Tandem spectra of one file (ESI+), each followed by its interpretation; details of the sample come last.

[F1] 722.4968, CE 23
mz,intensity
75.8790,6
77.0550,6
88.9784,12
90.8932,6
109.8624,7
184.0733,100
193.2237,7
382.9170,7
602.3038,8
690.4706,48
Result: Composition C37H73NO10P+; not identified further. (p = 0.98). Retention time: 5.4 min.

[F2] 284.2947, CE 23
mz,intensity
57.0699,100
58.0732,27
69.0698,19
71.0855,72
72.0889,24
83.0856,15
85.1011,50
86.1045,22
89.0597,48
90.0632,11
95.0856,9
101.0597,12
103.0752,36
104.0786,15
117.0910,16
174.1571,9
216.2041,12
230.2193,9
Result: Composition C18H38NO+; not identified further. (p = 0.98). Retention time: 5.7 min.

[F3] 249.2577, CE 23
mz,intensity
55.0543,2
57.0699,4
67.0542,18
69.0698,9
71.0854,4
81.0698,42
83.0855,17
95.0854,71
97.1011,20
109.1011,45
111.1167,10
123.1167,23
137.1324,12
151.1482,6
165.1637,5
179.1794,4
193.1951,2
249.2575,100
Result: Composition C18H33+; not identified further. (p = 1.00). Retention time: 5.7 min.

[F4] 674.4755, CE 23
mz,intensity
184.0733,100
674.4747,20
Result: Level 3: PC 28:2 | C36H68NO8P | [M+H]+. Only the total of carbons and double bonds is known. Retention time: 5.9 min.

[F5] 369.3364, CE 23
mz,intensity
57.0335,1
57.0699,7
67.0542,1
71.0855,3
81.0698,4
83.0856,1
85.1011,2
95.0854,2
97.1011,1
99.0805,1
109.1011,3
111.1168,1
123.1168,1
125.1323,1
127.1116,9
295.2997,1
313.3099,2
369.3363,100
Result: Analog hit: MG 14:0 | [M+H-H2O]+ | delta +84.0939 | +C6H12. Ion formula C23H45O3+. Treat the relationship as a lead only. Retention time: 6.0 min.

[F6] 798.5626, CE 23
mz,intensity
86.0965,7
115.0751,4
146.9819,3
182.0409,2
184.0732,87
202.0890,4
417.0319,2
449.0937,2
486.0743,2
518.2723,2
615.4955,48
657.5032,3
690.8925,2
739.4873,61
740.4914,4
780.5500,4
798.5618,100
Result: Composition C42H82NNaO9P+; not identified further. This ion alone may not settle the call. (p = 0.96). Retention time: 6.1 min.

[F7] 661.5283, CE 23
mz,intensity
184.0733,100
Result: Level 3: SM 31:1;O2 | C36H73N2O6P | [M+H]+. Retention time: 6.2 min.

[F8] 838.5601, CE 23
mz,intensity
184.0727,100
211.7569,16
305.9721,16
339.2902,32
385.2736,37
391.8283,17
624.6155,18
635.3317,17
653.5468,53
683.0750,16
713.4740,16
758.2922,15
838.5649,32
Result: Fragments are those of a phosphatidylserine. Mass fits PS 40:5, C46H80NO10P, as [M+H]+. Only the total of carbons and double bonds is known. Retention time: 6.2 min.

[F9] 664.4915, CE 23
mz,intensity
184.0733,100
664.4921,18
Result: C35H71NO8P+; most likely C35H70NO8P as [M+H]+. No structure assigned. (p = 0.97). Retention time: 6.2 min.

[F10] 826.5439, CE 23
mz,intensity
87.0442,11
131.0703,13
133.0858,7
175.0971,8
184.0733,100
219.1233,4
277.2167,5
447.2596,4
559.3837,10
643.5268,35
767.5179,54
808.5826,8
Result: Composition C41H81NO13P+; not identified further. This ion alone may not settle the call. (p = 0.90). Retention time: 6.3 min.

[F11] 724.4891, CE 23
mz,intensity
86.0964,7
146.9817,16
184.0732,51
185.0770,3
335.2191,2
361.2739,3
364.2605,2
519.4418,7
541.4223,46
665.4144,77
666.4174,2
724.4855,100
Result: Fragment formulas: 665.4144 C35H63NaO8P+, 519.4418 C33H59O4+, 146.9817 C2H5NaO4P+, 86.0964 C5H12N+. Composition C38H72NNaO8P+; not identified further. (p = 0.98). Retention time: 6.3 min.

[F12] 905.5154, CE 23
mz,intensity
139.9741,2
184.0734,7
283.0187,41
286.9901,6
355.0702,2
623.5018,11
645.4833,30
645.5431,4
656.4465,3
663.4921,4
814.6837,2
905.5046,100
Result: Peaks explained: 355.0702 C17H17NaO5P+, 283.0187 C6H13NaO9P+. [M+Na]+ of PI 38:6, C47H79O13P. (p = 0.94). Retention time: 6.4 min.

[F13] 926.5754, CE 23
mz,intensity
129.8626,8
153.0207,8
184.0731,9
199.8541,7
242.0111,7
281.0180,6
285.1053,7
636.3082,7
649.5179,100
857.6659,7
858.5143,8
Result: Fragments are those of a phosphatidylinositol. Mass fits PI 40:7, C49H81O13P, as [M+NH4]+. Sum composition; the individual chains are not resolved. Retention time: 6.4 min.

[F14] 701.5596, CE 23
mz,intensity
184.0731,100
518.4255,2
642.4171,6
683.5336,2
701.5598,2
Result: sphingomyelin; SM 34:2;O2; C39H77N2O6P; [M+H]+. Retention time: 6.4 min.

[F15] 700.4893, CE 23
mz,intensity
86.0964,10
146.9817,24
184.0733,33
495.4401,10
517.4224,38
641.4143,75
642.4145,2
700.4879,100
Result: Level 3: C36H72NO8P | [M+Na]+ | PC 28:0 or isomer. Only the total of carbons and double bonds is known. Retention time: 6.4 min.

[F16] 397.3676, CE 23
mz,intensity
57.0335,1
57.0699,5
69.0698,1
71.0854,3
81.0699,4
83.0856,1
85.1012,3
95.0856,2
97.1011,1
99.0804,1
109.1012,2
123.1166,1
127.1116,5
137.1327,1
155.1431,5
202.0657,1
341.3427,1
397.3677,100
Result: Composition C25H49O3+; not identified further. (p = 1.00). Retention time: 6.5 min.

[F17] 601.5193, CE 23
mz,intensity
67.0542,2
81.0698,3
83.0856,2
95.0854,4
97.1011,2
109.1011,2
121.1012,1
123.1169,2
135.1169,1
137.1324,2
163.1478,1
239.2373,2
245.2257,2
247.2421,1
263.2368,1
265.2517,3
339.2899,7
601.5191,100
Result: Composition C39H69O4+; not identified further. (p = 1.00). Retention time: 6.5 min.

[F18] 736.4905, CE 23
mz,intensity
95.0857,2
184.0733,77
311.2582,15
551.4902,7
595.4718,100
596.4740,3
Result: Composition C41H71NO8P+; not identified further. (p = 1.00). Retention time: 6.6 min.

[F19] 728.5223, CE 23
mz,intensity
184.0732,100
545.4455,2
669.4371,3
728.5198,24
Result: [M+H]+ of PC 32:3, C40H74NO8P. (p = 0.97). Retention time: 6.6 min.

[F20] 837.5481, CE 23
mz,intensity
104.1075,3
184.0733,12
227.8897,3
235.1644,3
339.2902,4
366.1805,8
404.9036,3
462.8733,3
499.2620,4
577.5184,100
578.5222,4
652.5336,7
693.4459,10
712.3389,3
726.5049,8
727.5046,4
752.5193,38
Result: C43H82O13P+; most likely C43H81O13P as [M+H]+. No structure assigned. (p = 0.94). Retention time: 6.6 min.

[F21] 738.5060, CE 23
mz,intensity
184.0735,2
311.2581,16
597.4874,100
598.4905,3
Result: Lipid: PE 36:5 (C41H72NO8P, [M+H]+). Only the total of carbons and double bonds is known. Retention time: 6.8 min.

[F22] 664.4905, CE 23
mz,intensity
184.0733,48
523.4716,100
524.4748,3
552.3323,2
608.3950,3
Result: Main product ions: 523.4716 C33H63O4+, 184.0733 C5H15NO4P+. Composition C35H71NO8P+; not identified further. (p = 0.98). Retention time: 6.9 min.

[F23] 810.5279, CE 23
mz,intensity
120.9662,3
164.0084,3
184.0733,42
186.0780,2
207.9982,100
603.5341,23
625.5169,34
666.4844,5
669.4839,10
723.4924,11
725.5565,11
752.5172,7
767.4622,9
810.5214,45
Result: Fragments are those of a phosphatidylserine. Mass fits PS 38:5, C44H76NO10P, as [M+H]+. Only the total of carbons and double bonds is known. Retention time: 6.9 min.

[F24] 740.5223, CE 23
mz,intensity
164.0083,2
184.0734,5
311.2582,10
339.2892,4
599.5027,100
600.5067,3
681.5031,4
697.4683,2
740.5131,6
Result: Peaks explained: 599.5027 C39H67O4+, 311.2582 C19H35O3+, 184.0734 C5H15NO4P+. Composition C41H75NO8P+; not identified further. (p = 0.99). Retention time: 7.1 min.

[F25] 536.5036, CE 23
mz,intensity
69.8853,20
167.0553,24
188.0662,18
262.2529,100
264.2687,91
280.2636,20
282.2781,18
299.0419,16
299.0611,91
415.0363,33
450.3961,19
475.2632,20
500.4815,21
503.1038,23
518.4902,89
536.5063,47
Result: Lipid: Cer 34:2;O2 (C34H65NO3, [M+H]+). Only the total of carbons and double bonds is known. Retention time: 7.1 min.

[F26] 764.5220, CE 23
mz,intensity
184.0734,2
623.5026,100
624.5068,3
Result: Lipid: PE 38:6 (C43H74NO8P, [M+H]+). Sum composition; the individual chains are not resolved. Retention time: 7.1 min.

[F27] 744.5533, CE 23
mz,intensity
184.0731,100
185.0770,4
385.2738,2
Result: Composition C41H79NO8P+; not identified further. (p = 1.00). Retention time: 7.1 min.

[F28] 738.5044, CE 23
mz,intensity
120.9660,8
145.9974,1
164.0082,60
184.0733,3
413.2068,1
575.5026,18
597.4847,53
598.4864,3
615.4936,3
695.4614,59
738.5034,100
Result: C39H74NNaO8P+; most likely C39H74NO8P as [M+Na]+. No structure assigned. Class: Glycerophospholipids. (p = 0.95). Retention time: 7.1 min.

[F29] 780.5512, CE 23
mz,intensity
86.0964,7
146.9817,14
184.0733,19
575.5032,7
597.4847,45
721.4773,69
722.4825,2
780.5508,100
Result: Composition C42H80NNaO8P+; not identified further. (p = 0.99). Retention time: 7.1 min.

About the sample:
Species: Homo sapiens
Mass spectrometer: Thermo Orbitrap Exploris 240
Sample: strain: HFF-hTERT fibroblasts; time: 48 hours post infection; material: cultured fibroblast cells; treatment: mock infection; sample source: Primary human fibroblast cells (HFF)
Data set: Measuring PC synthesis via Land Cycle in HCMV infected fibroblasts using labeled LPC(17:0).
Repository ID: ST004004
